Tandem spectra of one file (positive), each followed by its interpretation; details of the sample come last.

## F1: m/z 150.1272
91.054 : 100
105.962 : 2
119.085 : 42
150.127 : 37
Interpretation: Assigned ions: 119.085 C9H11+, 91.054 C7H7+. Composition C10H16N+; not identified further. Estimated probability 1.00. Eluted at 4.2 min.

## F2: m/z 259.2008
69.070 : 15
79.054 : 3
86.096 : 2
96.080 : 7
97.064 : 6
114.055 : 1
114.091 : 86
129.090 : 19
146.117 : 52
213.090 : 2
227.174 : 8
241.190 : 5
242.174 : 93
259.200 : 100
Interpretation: Likely formula C13H26N2O3 ([M+H]+, ion C13H27N2O3+). Estimated probability 0.97. Eluted at 4.1 min.
Possible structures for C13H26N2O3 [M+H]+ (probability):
- methyl 6-(6-aminohexanoylamino)hexanoate, COC(=O)CCCCCNC(=O)CCCCCN (in silico) 0.21
- something else 0.79

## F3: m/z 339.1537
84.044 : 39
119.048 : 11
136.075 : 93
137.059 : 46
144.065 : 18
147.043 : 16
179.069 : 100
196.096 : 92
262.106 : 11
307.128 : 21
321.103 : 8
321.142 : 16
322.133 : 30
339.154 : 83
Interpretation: Composition C16H23N2O6+; not identified further. Estimated probability 1.00. Eluted at 4.2 min.

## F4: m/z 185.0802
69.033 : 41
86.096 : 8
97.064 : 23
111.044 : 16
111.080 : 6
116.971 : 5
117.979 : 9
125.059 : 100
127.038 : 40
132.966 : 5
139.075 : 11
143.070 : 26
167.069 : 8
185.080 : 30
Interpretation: Likely formula C9H12O4 ([M+H]+, ion C9H13O4+). Estimated probability 0.78. Eluted at 4.2 min.

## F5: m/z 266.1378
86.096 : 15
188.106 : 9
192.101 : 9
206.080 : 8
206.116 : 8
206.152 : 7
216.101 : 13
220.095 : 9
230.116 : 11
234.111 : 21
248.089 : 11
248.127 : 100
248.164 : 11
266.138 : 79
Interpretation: Assigned ions: 248.127 C14H18NO3+, 234.111 C13H16NO3+, 216.101 C13H14NO2+, 86.096 C5H12N+. Composition C14H20NO4+; not identified further. Estimated probability 1.00. Eluted at 4.2 min.

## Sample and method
Source given for the study: environmental samples
Preparation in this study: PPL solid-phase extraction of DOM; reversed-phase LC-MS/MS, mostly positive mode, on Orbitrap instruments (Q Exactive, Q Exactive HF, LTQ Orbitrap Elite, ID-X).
Sample: extract: PPL solid-phase extraction; method: laboratory 16; material: algae extract 15% in marine DOM
Study: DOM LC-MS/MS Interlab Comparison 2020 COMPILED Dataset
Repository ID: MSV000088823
